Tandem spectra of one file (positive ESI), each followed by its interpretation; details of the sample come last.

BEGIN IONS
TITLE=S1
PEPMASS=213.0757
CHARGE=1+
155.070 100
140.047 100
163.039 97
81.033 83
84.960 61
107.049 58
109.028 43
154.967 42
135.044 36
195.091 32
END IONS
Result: Ion C10H13O5+, likely [M+H]+ of C10H12O5; structure open. RT = 5.4 min.
Peak formulas, by exact mass: 81.033: C5H5O+; 107.049: C7H7O+; 109.028: C6H5O2+; 135.044: C8H7O2+ (C2H6O3 lost); 140.047: C7H8O3+•; 155.070: C8H11O3+ (C2H2O2 lost); 163.039: C9H7O3+ (CH6O2 lost)
Chance of each structure for C10H12O5 [M+H]+: Danielone, COc1cc(C(=O)CO)cc(OC)c1O 34%; none of these 66%

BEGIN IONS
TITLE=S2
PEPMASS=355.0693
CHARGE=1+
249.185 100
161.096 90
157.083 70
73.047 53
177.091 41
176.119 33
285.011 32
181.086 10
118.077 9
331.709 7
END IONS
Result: Unknown. RT = 5.6 min

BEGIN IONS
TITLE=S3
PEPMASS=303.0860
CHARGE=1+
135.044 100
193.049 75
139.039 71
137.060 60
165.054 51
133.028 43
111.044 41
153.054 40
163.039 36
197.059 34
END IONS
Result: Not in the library, but it fragments like Claussequinone (COc1cc(O)c(C2=Cc3ccc(O)cc3OC2)cc1O) offset by +15.9949 = +O. That gives C16H14O6 ([M+H]+). Treat the relationship as a lead only. RT = 5.7 min.
Peak formulas, by exact mass: 111.044: C6H7O2+; 133.028: C8H5O2+; 135.044: C8H7O2+; 137.060: C8H9O2+; 139.039: C7H7O3+; 153.054: C8H9O3+; 163.039: C9H7O3+; 165.054: C9H9O3+; 193.049: C10H9O4+; 197.059: C13H9O2+

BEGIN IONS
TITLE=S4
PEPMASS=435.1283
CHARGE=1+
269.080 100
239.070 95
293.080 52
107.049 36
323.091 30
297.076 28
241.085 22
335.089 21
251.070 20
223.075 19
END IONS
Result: Composition C21H23O10+; not identified further. RT = 5.8 min.
Peak formulas, by exact mass: 107.049: C7H7O+; 223.075: C15H11O2+; 239.070: C15H11O3+; 241.085: C15H13O3+; 251.070: C16H11O3+; 269.080: C16H13O4+; 293.080: C18H13O4+; 297.076: C17H13O5+; 323.091: C19H15O5+; 335.089: C20H15O5+

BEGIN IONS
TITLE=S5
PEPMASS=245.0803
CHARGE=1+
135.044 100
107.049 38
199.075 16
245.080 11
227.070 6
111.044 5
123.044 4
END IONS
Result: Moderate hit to piceatannol, Oc1cc(O)cc(C=Cc2ccc(O)c(O)c2)c1; C14H12O4 as [M+H]+. The formula is firmer than the structure. Compound class: Phenylpropanoids and polyketides / Stilbenes. RT = 5.9 min.
Peak formulas, by exact mass: 107.049: C7H7O+; 111.044: C6H7O2+; 123.044: C7H7O2+; 135.044: C8H7O2+; 199.075: C13H11O2+ (CH2O2 lost); 227.070: C14H11O3+ (H2O lost); 245.080: C14H13O4+ precursor

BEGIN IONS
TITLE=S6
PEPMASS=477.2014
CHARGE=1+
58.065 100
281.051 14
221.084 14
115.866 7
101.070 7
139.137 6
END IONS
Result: Not annotated. RT = 6.0 min

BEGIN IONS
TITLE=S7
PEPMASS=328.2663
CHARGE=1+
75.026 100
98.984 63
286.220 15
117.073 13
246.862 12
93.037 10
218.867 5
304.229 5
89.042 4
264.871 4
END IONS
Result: No annotation. RT = 6.7 min

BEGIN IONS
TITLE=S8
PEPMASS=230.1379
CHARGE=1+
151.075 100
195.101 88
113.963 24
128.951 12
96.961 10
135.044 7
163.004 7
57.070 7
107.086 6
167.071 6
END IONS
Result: Ion C11H20NO4+, likely [M+NH4]+ of C11H16O4; structure open. RT = 6.8 min.
Peak formulas, by exact mass: 57.070: C4H9+; 107.086: C8H11+; 135.044: C8H7O2+ (C3H13NO2 lost); 151.075: C9H11O2+ (C2H9NO2 lost); 167.071: C9H11O3+ (C2H9NO lost); 195.101: C11H15O3+ (H2O + NH3 lost)

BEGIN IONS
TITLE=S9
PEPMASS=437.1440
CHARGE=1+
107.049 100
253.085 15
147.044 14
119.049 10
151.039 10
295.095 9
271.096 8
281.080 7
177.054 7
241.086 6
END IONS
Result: Ion C21H25O10+, likely [M+H]+ of C21H24O10; structure open. Likely class: Linear 1,3-diarylpropanoids. RT = 6.9 min.
Peak formulas, by exact mass: 107.049: C7H7O+; 119.049: C8H7O+; 147.044: C9H7O2+; 151.039: C8H7O3+; 177.054: C10H9O3+; 241.086: C15H13O3+; 253.085: C16H13O3+; 271.096: C16H15O4+; 295.095: C18H15O4+

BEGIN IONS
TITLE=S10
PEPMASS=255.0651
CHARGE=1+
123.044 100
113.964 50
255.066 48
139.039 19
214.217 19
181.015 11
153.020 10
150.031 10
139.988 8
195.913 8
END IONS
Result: Composition C15H11O4+; not identified further. RT = 6.9 min.
Peak formulas, by exact mass: 123.044: C7H7O2+; 139.039: C7H7O3+; 255.066: C15H11O4+ precursor

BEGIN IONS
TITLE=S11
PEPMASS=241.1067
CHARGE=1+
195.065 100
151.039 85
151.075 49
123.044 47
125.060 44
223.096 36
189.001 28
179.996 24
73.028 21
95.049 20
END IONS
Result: Ion C12H17O5+, likely [M+H]+ of C12H16O5; structure open. RT = 6.9 min.
Peak formulas, by exact mass: 73.028: C3H5O2+; 95.049: C6H7O+; 123.044: C7H7O2+; 125.060: C7H9O2+; 151.039: C8H7O3+ (C4H10O2 lost); 151.075: C9H11O2+ (C3H6O3 lost); 195.065: C10H11O4+ (C2H6O lost); 223.096: C12H15O4+ (H2O lost)

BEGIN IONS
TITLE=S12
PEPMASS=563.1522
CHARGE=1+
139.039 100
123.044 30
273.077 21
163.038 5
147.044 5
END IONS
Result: Composition C30H27O11+; not identified further. Likely class: Flavonoids. RT = 7.0 min.
Peak formulas, by exact mass: 123.044: C7H7O2+; 139.039: C7H7O3+; 147.044: C9H7O2+; 163.038: C9H7O3+; 273.077: C15H13O5+

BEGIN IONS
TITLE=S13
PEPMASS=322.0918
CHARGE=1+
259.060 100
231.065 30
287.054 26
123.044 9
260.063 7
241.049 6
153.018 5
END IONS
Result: Composition C15H16NO7+; not identified further. RT = 7.1 min.
Peak formulas, by exact mass: 123.044: C7H7O2+; 153.018: C7H5O4+; 231.065: C13H11O4+ (C2H5NO3 lost); 241.049: C14H9O4+ (CH7NO3 lost); 259.060: C14H11O5+ (CH5NO2 lost); 287.054: C15H11O6+ (H2O + NH3 lost)

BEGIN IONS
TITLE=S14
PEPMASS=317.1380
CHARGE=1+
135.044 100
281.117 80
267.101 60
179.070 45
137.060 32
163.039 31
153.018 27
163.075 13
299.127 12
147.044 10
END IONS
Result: Composition C18H21O5+; not identified further. RT = 7.3 min.
Peak formulas, by exact mass: 135.044: C8H7O2+; 137.060: C8H9O2+; 147.044: C9H7O2+; 153.018: C7H5O4+; 163.039: C9H7O3+; 163.075: C10H11O2+; 179.070: C10H11O3+; 267.101: C17H15O3+ (CH6O2 lost); 281.117: C18H17O3+ (2 H2O lost); 299.127: C18H19O4+ (H2O lost)

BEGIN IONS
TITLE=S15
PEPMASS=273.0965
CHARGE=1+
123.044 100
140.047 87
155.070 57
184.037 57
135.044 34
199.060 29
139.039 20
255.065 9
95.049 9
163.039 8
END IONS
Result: Ion C12H17O7+, likely [M+H]+ of C12H16O7; structure open. Likely class: Benzene and substituted derivatives. RT = 7.3 min.
Peak formulas, by exact mass: 95.049: C6H7O+; 123.044: C7H7O2+; 135.044: C8H7O2+; 139.039: C7H7O3+; 140.047: C7H8O3+•; 155.070: C8H11O3+; 163.039: C9H7O3+; 184.037: C8H8O5+•; 199.060: C9H11O5+ (C3H6O2 lost)
Chance of each structure for C12H16O7 [M+H]+: COc1cc(C(=O)O)cc(OC)c1OCC(O)CO (in silico) 13%; 2,3-dihydroxypropyl 4-hydroxy-3,5-dimethoxybenzoate, COc1cc(C(=O)OCC(O)CO)cc(OC)c1O 10%; COc1cc(C(=O)OC(CO)CO)cc(OC)c1O 10%; COc1cc(C(=O)O)cc(OC)c1OC(CO)CO (in silico) 3%; none of these 64%

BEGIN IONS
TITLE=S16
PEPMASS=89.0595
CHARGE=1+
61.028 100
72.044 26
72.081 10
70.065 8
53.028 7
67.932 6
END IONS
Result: Composition C4H9O2+; not identified further. Possibly formed in the source. RT = 7.4 min.
Peak formulas, by exact mass: 61.028: C2H5O2+ (C2H4 lost)

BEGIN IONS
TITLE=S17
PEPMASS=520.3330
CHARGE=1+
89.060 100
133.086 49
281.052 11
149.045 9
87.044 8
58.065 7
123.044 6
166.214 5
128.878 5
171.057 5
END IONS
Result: C22H46O12, seen as [M+NH4]+; assigned to undecaethylene glycol, OCCOCCOCCOCCOCCOCCOCCOCCOCCOCCOCCO. RT = 7.4 min.
Peak formulas, by exact mass: 87.044: C4H7O2+; 89.060: C4H9O2+ from *CCOCCO; 123.044: C7H7O2+; 133.086: C6H13O3+ from *CCOCCOCCO; 149.045: C5H9O5+
Chance of each structure for C22H46O12 [M+NH4]+: undecaethylene glycol, OCCOCCOCCOCCOCCOCCOCCOCCOCCOCCOCCO 92%; none of these 8%

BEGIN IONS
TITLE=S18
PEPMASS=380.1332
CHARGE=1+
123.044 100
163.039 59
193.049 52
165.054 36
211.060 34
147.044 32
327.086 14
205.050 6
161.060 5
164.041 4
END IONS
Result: Ion C18H22NO8+, likely [M+NH4]+ of C18H18O8; structure open. Likely class: Flavonoids. RT = 7.4 min.
Peak formulas, by exact mass: 123.044: C7H7O2+; 147.044: C9H7O2+; 161.060: C10H9O2+; 163.039: C9H7O3+; 165.054: C9H9O3+; 193.049: C10H9O4+; 211.060: C10H11O5+; 327.086: C18H15O6+ (2 H2O + NH3 lost)

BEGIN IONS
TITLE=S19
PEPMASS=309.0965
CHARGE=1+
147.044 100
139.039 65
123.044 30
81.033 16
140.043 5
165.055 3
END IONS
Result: Ion C15H17O7+, likely [M+H]+ of C15H16O7; structure open. RT = 7.5 min.
Peak formulas, by exact mass: 81.033: C5H5O+; 123.044: C7H7O2+; 139.039: C7H7O3+; 147.044: C9H7O2+
Chance of each structure for C15H16O7 [M+H]+: OC1=CC(C2Oc3cc(O)cc(O)c3CC2O)CC(O)=C1O 13%; Oc1cc(O)c(CC(O)C(O)c2ccc(O)c(O)c2)c(O)c1 (in silico) 11%; none of these 76%

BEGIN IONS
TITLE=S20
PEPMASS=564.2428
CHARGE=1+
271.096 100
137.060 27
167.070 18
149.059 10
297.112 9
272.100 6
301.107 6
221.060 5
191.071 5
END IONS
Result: Ion C28H38NO11+, likely [M+NH4]+ of C28H34O11; structure open. RT = 7.6 min.
Peak formulas, by exact mass: 137.060: C8H9O2+; 149.059: C9H9O2+; 167.070: C9H11O3+; 191.071: C11H11O3+; 221.060: C15H9O2+; 271.096: C16H15O4+; 297.112: C18H17O4+; 301.107: C17H17O5+

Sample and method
The study covers: Aspergillaceae sp., Meruliaceae sp.
MS platform: Q Exactive Plus
Preparation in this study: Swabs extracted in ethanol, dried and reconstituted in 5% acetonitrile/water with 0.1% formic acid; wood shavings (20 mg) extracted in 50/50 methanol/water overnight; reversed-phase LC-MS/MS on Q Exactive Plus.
Sample: extract: 50/50 methanol/water; material: unwetted wood shavings
Title: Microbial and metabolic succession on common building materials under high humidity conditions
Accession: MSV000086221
